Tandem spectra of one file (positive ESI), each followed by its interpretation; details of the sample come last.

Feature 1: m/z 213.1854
strong (>30%): 55.0551 [C4H7+] 69.0707 [C5H9+] 81.0706 [C6H9+] 83.0863 [C6H11+] 97.1019 [C7H13+] 107.0862 [C8H11+] 121.1018 163.1486 [C12H19+ (CH6O2 lost)] 181.1593 [C12H21O+ (CH4O lost)]
medium (5-30%): 57.0708 [C4H9+] 67.0551 [C5H7+] 70.0741 71.0863 [C5H11+] 79.0550 [C6H7+] 83.0499 [C5H7O+] 84.0897 93.0705 [C7H9+] 95.0862 [C7H11+] 97.0655 [C6H9O+] 109.1019 [C8H13+] 111.0811 [C7H11O+] 111.1174 [C8H15+] 123.1173 [C9H15+ (C4H10O2 lost)] 125.0966 [C8H13O+ (C5H12O lost)] 135.1173 [C10H15+ (C3H10O2 lost)] 139.1485 [C10H19+ (C3H6O2 lost)] 185.0714 213.1856 [C13H25O2+ (precursor)]
Interpretation: The ion is C13H25O2+. It comes off at 14.5 min.
Candidates for C13H26O3 [M+H-H2O]+, with the chance of each: methyl 5-hydroxydodecanoate, CCCCCCCC(O)CCCC(=O)OC, p=0.07 | methyl 10-hydroxydodecanoate, CCC(O)CCCCCCCCC(=O)OC, p=0.05 | methyl 4-hydroxydodecanoate, CCCCCCCCC(O)CCC(=O)OC, p=0.03 | something else, p=0.85

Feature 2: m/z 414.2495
strong (>30%): 84.0452 [C4H6NO+] 102.0556 [C4H8NO2+] 114.0556 [C5H8NO2+] 130.0502 [C5H8NO3+] 148.0608 [C5H10NO4+] 160.0608 [C6H10NO4+] 217.1595 [C15H21O+] 223.1699 [C14H23O2+] 235.1694 [C15H23O2+]
medium (5-30%): 55.0188 [C3H3O+] 69.0707 [C5H9+] 79.0551 [C6H7+] 81.0705 [C6H9+] 93.0708 [C7H9+] 95.0863 [C7H11+] 107.0861 [C8H11+] 109.1017 [C8H13+] 119.0858 [C9H11+] 121.1018 [C9H13+] 142.0503 [C6H8NO3+] 147.0809 [C10H11O+] 184.0608 [C8H10NO4+] 189.1643 [C14H21+] 192.0871 [C7H14NO5+] 205.1588 [C14H21O+] 207.1748 [C14H23O+] 209.1899 [C14H25O+] 368.2439 [C20H34NO5+ (CH2O2 lost)]
Interpretation: The ion is C21H36NO7+. It comes off at 14.6 min.

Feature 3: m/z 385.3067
strong (>30%): 115.0871 [C5H11N2O+]
medium (5-30%): 70.0660 [C4H8N+] 116.0711 [C5H10NO2+] 349.2856 [C21H37N2O2+ (2 H2O lost)] 367.2962 [C21H39N2O3+ (H2O lost)] 385.3068 [C21H41N2O4+ (precursor)]
weak (<5%): 133.0975 [C5H13N2O2+] 141.0662 368.2805 [C21H38NO4+ (NH3 lost)]
Interpretation: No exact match. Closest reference: FA 16:1 amide of ornithine ([M+H]+ 369.3112), shifted by +15.9949 (+O). Ion C21H41N2O4+, neutral C21H40N2O4. Probably an extra oxygen (hydroxylated or oxidized form); the site is not known. The link is tentative. It comes off at 14.6 min.

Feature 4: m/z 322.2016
strong (>30%): 81.0707 [C6H9+] 123.1174 [C9H15+] 169.1228 [C10H17O2+]
medium (5-30%): 67.0551 [C5H7+] 91.0550 [C7H7+] 109.1018 [C8H13+] 133.1016 [C10H13+] 137.0599 [C8H9O2+] 151.1122 [C10H15O+]
weak (<5%): 69.0709 93.0706 95.0499 107.0863
Interpretation: Ion C18H28NO4+, likely [M+NH4]+ of C18H24O4; structure open. It comes off at 14.7 min.

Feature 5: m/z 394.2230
strong (>30%): 264.1970 [C16H26NO2+] 302.2118 [C19H28NO2+ (C2H4O4 lost)] 348.2171 [C20H30NO4+ (CH2O2 lost)] 376.2120
medium (5-30%): 56.9725 63.9328 71.0262 98.9271 138.0150 148.0758 [C9H10NO+] 176.0708 [C10H10NO2+] 204.1482 330.2067 [C20H28NO3+ (CH2O2 + H2O lost)] 394.2233 [C21H32NO6+ (precursor)]
Interpretation: The ion is C21H32NO6+. Class: Carboxylic acids and derivatives. It comes off at 14.7 min.

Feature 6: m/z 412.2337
strong (>30%): 264.1964 [C16H26NO2+] 302.2124 [C19H28NO2+] 348.2177 [C20H30NO4+ (CH2O2 + H2O lost)] 376.2133 [C21H30NO5+ (2 H2O lost)] 394.2235 [C21H32NO6+ (H2O lost)]
medium (5-30%): 148.0760 [C9H10NO+] 176.0710 [C10H10NO2+] 194.0814 [C10H12NO3+] 247.1701 [C16H23O2+] 320.2222 [C19H30NO3+ (C2H4O4 lost)] 330.2070 [C20H28NO3+ (CH6O4 lost)]
weak (<5%): 54.0070 57.0706 85.1018 95.0863 106.0862 111.0051 130.0506 155.1437 [C10H19O+] 160.0760 189.7714 202.0185 218.8354 222.0767 284.2015 [C19H26NO+] 312.7661
Interpretation: The ion is C21H34NO7+. Class: Carboxylic acids and derivatives. It comes off at 14.7 min.

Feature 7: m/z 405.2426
strong (>30%): 144.0117 [C5H6NO2S+] 162.0223 [C5H8NO3S+] 209.1905 [C14H25O+]
medium (5-30%): 69.0708 [C5H9+] 83.0862 [C6H11+] 97.1019 [C7H13+] 116.0170 [C4H6NOS+] 121.1017 [C9H13+] 135.1166 [C10H15+] 191.1798 [C14H23+] 284.2050 [C16H30NOS+] 302.2155 [C16H32NO2S+]
weak (<5%): 55.0187 55.0550 57.0708 81.0708 95.0863 107.0862 109.1017 [C8H13+] 111.1176 207.1313 227.2012 276.0998 282.3421 312.1990 370.2044 388.2160 405.2413 [C19H37N2O5S+ (precursor)]
Interpretation: Ion formula probably C19H37N2O5S+. Class: Carboxylic acids and derivatives. It comes off at 14.7 min.
Candidates for C19H36N2O5S [M+H]+, with the chance of each: CCCCCCCCCCCC(O)CC(=O)NC(CS)C(=O)NCC(=O)O (in silico), p=0.16 | something else, p=0.84

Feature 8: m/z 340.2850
strong (>30%): 67.0550 [C5H7+] 69.0708 [C5H9+] 81.0707 [C6H9+] 83.0863 [C6H11+] 95.0863 [C7H11+] 97.1019 [C7H13+] 109.1018 [C8H13+] 123.1173 [C9H15+] 245.2272 [C18H29+ (C2H9NO3 lost)] 263.2376 [C18H31O+ (C2H7NO2 lost)] 280.2642
medium (5-30%): 55.0552 [C4H7+] 57.0709 [C4H9+] 71.0864 [C5H11+] 105.0705 [C8H9+] 107.0862 [C8H11+] 111.1175 [C8H15+] 119.0861 [C9H11+] 121.1018 [C9H13+] 133.1016 [C10H13+] 135.1173 [C10H15+] 137.1333 [C10H17+] 147.1172 [C11H15+] 149.1331 [C11H17+] 161.1331 [C12H17+] 163.1488 165.1642 298.2750
Interpretation: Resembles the [M+CH3CN+H]+ spectrum of Nephromopsic acid (CCCCCCCCCCCCCC1OC(=O)C(C)C1C(=O)O, m/z 368.2795); the precursor differs by -CO. So [M+CH3CN+H]+ of C18H34O3. Treat the relationship as a lead only. It comes off at 14.9 min.

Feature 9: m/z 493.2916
strong (>30%): 130.0503 [C5H8NO3+] 136.0760 [C8H10NO+] 165.0552 [C9H9O3+] 182.0818 [C9H12NO3+] 202.0868 [C12H12NO2+] 214.2533 [C14H32N+] 215.2563 248.0919 [C13H14NO4+]
medium (5-30%): 57.0708 [C4H9+] 84.0452 [C4H6NO+] 85.1018 [C6H13+] 123.0445 [C7H7O2+] 221.2489 226.8968 247.1084 [C13H15N2O3+] 293.1138 [C14H17N2O5+] 311.1241 [C14H19N2O6+] 367.8017 401.1675 408.8032 419.1788
weak (<5%): 71.0864 [C5H11+] 119.0499 [C8H7O+] 122.1050
Interpretation: Ion C26H41N2O7+, likely [M+H]+ of C26H40N2O7; structure open. Class: Carboxylic acids and derivatives. It comes off at 14.9 min.
Candidates for C26H40N2O7 [M+H]+, with the chance of each: CCCCCCCCCCCC(=O)NC(CCC(=O)NC(Cc1ccc(O)cc1)C(=O)O)C(=O)O (in silico), p=0.22 | something else, p=0.78

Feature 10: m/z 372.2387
strong (>30%): 84.0452 [C4H6NO+] 102.0556 [C4H8NO2+] 130.0504 [C5H8NO3+] 225.1855 [C14H25O2+]
medium (5-30%): 91.0582 148.0609 [C5H10NO4+] 242.2128 [C14H28NO2+] 286.0103 326.2340 [C18H32NO4+ (CH2O2 lost)]
weak (<5%): 73.0476 285.0108 356.0706 372.2391 [C19H34NO6+ (precursor)]
Interpretation: Ion C19H34NO6+, likely [M+H]+ of C19H33NO6; structure open. Class: Carboxylic acids and derivatives. It comes off at 15.0 min.
Candidates for C19H33NO6 [M+H]+, with the chance of each: CCCCCCCCCCCC(=O)CC(=O)NC(CCC(=O)O)C(=O)O (in silico), p=0.11 | CCCCCCCCCCCCC(=O)C(=O)NC(CCC(=O)O)C(=O)O (in silico), p=0.04 | something else, p=0.85

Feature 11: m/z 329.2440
strong (>30%): 87.0560 [C3H7N2O+] 88.0400 [C3H6NO2+] 133.0612 [C4H9N2O3+] 312.2175 [C17H30NO4+ (NH3 lost)]
medium (5-30%): 57.0708 [C4H9+] 71.0864 [C5H11+] 81.0705 [C6H9+] 83.0863 [C6H11+] 95.0861 [C7H11+] 97.1018 [C7H13+] 109.1017 [C8H13+] 116.0348 [C4H6NO3+] 123.1174 [C9H15+] 214.2172 [C13H28NO+]
weak (<5%): 67.0552 69.0708 74.0246 [C2H4NO2+] 85.1020 137.1329 179.1803 [C13H23+]
Interpretation: Ion C17H33N2O4+, likely [M+H]+ of C17H32N2O4; structure open. Class: Carboxylic acids and derivatives. It comes off at 15.0 min.

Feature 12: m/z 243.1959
strong (>30%): 83.0863 [C6H11+] 95.0863 [C7H11+] 109.1018 [C8H13+] 165.1644 [C12H21+ (C2H6O3 lost)] 183.1750 [C12H23O+ (C2H4O2 lost)]
medium (5-30%): 55.0551 [C4H7+] 67.0551 [C5H7+] 69.0708 [C5H9+] 81.0707 [C6H9+] 97.1018 [C7H13+] 123.1174 [C9H15+] 189.1643 [C14H21+ (3 H2O lost)]
weak (<5%): 57.0708 71.0864 119.0861 133.1017 207.1752
Interpretation: The ion is C14H27O3+. It comes off at 15.0 min.
Candidates for C14H26O3 [M+H]+, with the chance of each: [(Z)-12-hydroxydodec-9-enyl] acetate, CC(=O)OCCCCCCCCC=CCCO, p=0.15 | something else, p=0.85

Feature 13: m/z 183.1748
strong (>30%): 67.0551 [C5H7+] 81.0706 [C6H9+] 95.0862 [C7H11+ (C5H12O lost)] 109.1018 [C8H13+ (C4H10O lost)]
medium (5-30%): 55.0552 [C4H7+] 69.0707 [C5H9+] 83.0863 [C6H11+] 97.1018 [C7H13+ (C5H10O lost)] 123.1173 [C9H15+ (C3H8O lost)]
weak (<5%): 85.0655 [C5H9O+ (C7H14 lost)]
Interpretation: The ion is C12H23O+. Possibly an in-source product of scan 12. It comes off at 15.0 min.

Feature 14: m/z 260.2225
strong (>30%): 95.0862 [C7H11+] 109.1017 [C8H13+] 165.1643 [C12H21+ (C2H9NO3 lost)] 183.1749 [C12H23O+ (C2H7NO2 lost)]
medium (5-30%): 67.0552 [C5H7+] 69.0707 [C5H9+] 81.0707 [C6H9+] 83.0863 [C6H11+] 114.1070 117.9925 150.9385 165.0736 189.1642 [C14H21+ (H9NO3 lost)] 251.1624
Interpretation: Ion C14H30NO3+, likely [M+NH4]+ of C14H26O3; structure open. It comes off at 15.0 min.

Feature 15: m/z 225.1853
strong (>30%): 57.0708 [C4H9+] 67.0551 [C5H7+] 81.0706 [C6H9+] 95.0862 [C7H11+] 109.1018 [C8H13+] 127.1122 [C8H15O+ (C6H10O lost)] 165.1642 [C12H21+ (C2H4O2 lost)] 189.1642 [C14H21+ (2 H2O lost)] 207.1749 [C14H23O+ (H2O lost)] 225.1854 [C14H25O2+ (precursor)]
medium (5-30%): 55.0551 [C4H7+] 69.0707 [C5H9+] 83.0499 [C5H7O+] 83.0863 [C6H11+] 91.0549 [C7H7+] 93.0706 [C7H9+] 97.1019 [C7H13+] 105.0705 [C8H9+] 107.0861 [C8H11+] 111.0810 [C7H11O+] 119.0862 [C9H11+] 121.1017 [C9H13+] 123.1173 [C9H15+] 133.1016 135.1173 [C10H15+ (C4H10O2 lost)] 137.0965 [C9H13O+ (C5H12O lost)] 147.1172 [C11H15+ (C3H10O2 lost)] 163.1485 [C12H19+ (C2H6O2 lost)]
Interpretation: The ion is C14H25O2+. Possibly an in-source product of scan 10. It comes off at 15.0 min.

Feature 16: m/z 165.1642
strong (>30%): 67.0551 [C5H7+ (C7H14 lost)] 81.0707 [C6H9+ (C6H12 lost)] 95.0862 [C7H11+ (C5H10 lost)] 109.1018 [C8H13+ (C4H8 lost)]
medium (5-30%): 55.0551 [C4H7+] 83.0863 [C6H11+ (C6H10 lost)] 123.1174 [C9H15+ (C3H6 lost)] 165.1642 [C12H21+ (precursor)]
weak (<5%): 69.0707 [C5H9+ (C7H12 lost)] 97.1019
Interpretation: The ion is C12H21+. It comes off at 15.0 min.
Candidates for C12H22O [M+H-H2O]+, with the chance of each: Geosmin, CC1CCCC2(C)CCCCC12O, p=0.06 | dodeca-3,5-dien-2-ol, CCCCCCC=CC=CC(C)O, p=0.06 | CCC=CC=CC(O)CCCCC (in silico), p=0.03 | something else, p=0.85

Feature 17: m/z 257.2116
strong (>30%): 81.0707 [C6H9+] 83.0863 [C6H11+] 95.0862 [C7H11+] 109.1018 [C8H13+] 165.1643 [C12H21+ (C3H8O3 lost)] 183.1749 [C12H23O+ (C3H6O2 lost)] 189.1643 [C14H21+ (CH8O3 lost)]
medium (5-30%): 55.0551 [C4H7+] 57.0708 [C4H9+] 67.0551 [C5H7+] 69.0707 [C5H9+] 85.0655 [C5H9O+] 93.0705 [C7H9+] 97.1018 [C7H13+] 107.0859 [C8H11+] 119.0862 [C9H11+] 121.1017 [C9H13+] 123.1174 [C9H15+] 133.1016 [C10H13+] 147.1172 207.1750 [C14H23O+ (CH6O2 lost)] 257.2119 [C15H29O3+ (precursor)]
weak (<5%): 59.0500 91.0549 123.0809 135.1172 [C10H15+] 149.1325 151.1122
Interpretation: The ion is C15H29O3+. It comes off at 15.0 min.

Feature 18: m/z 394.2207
strong (>30%): 170.0429 [C5H9NNaO4+] 394.2210 [C19H33NNaO6+ (precursor)]
medium (5-30%): 152.0323 [C5H7NNaO3+]
weak (<5%): 124.0375 [C4H7NNaO2+] 265.1776 [C14H26NaO3+] 348.2183
Interpretation: Ion C19H33NNaO6+, likely [M+Na]+ of C19H33NO6; structure open. Class: Carboxylic acids and derivatives. It comes off at 15.0 min.

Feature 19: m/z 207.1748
strong (>30%): 189.1643 [C14H21+ (H2O lost)] 207.1749 [C14H23O+ (precursor)]
medium (5-30%): 57.0708 [C4H9+] 67.0551 [C5H7+] 69.0707 [C5H9+] 79.0550 [C6H7+] 81.0706 [C6H9+] 85.0656 [C5H9O+] 91.0550 [C7H7+] 93.0706 [C7H9+] 95.0862 [C7H11+] 105.0705 [C8H9+] 107.0861 [C8H11+] 109.1018 [C8H13+ (C6H10O lost)] 119.0860 [C9H11+ (C5H12O lost)] 121.1017 [C9H13+ (C5H10O lost)] 123.1173 [C9H15+ (C5H8O lost)] 133.1016 [C10H13+ (C4H10O lost)] 135.1171 [C10H15+ (C4H8O lost)] 137.0964 [C9H13O+ (C5H10 lost)] 147.1172 [C11H15+ (C3H8O lost)] 149.1329 [C11H17+ (C3H6O lost)] 161.1329 [C12H17+ (C2H6O lost)] 163.1485 [C12H19+ (C2H4O lost)]
weak (<5%): 83.0862 [C6H11+] 99.0812 [C6H11O+] 123.0809 [C8H11O+ (C6H12 lost)] 151.1120 [C10H15O+ (C4H8 lost)]
Interpretation: The ion is C14H23O+. It comes off at 15.0 min.

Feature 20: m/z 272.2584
strong (>30%): 212.2377 [C14H30N+ (C2H4O2 lost)]
medium (5-30%): 57.0708 [C4H9+] 272.2589 [C16H34NO2+ (precursor)]
weak (<5%): 54.9939 59.9319 69.0706 [C5H9+] 72.8778 83.0860 97.1017 146.8344 212.1644 224.0098 233.8717
Interpretation: Ion C16H34NO2+, likely [M+H]+ of C16H33NO2; structure open. Class: Carboxylic acids and derivatives. It comes off at 15.1 min.

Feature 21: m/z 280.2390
strong (>30%): 112.0511 [C4H6N3O+] 280.2390 [C16H30N3O+ (precursor)]
medium (5-30%): 94.0407 [C4H4N3+]
weak (<5%): 57.0708 [C4H9+] 67.0551 71.0864 [C5H11+] 81.0707 [C6H9+] 83.0862 95.0862 [C7H11+] 109.1017 [C8H13+] 245.2270 263.2370
Interpretation: Ion C16H30N3O+, likely [M+H]+ of C16H29N3O; structure open. It comes off at 15.2 min.

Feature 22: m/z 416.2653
strong (>30%): 55.0188 [C3H3O+] 84.0451 [C4H6NO+] 102.0556 [C4H8NO2+] 114.0555 [C5H8NO2+] 130.0504 [C5H8NO3+] 148.0608 [C5H10NO4+] 160.0609 [C6H10NO4+] 225.1852 [C14H25O2+] 237.1854 [C15H25O2+] 366.2280 [C20H32NO5+ (CH6O2 lost)]
medium (5-30%): 57.0709 [C4H9+] 69.0707 [C5H9+] 95.0862 [C7H11+] 104.9238 119.0862 [C9H11+] 142.0501 [C6H8NO3+] 153.0920 [C9H13O2+] 183.1752 [C12H23O+] 184.0610 [C8H10NO4+] 192.0871 [C7H14NO5+] 227.7354 320.2225 [C19H30NO3+ (C2H8O4 lost)] 370.2591 [C20H36NO5+ (CH2O2 lost)] 416.2642 [C21H38NO7+ (precursor)]
Interpretation: The ion is C21H38NO7+. Class: Carboxylic acids and derivatives. It comes off at 15.2 min.

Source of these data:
Source: Pseudomonas donghuensis
Instrument: Q Exactive
Preparation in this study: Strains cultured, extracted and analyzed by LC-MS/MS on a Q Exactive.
Sample: strain: HYS
Data set: Tiny Earth JGI strains Batch 1
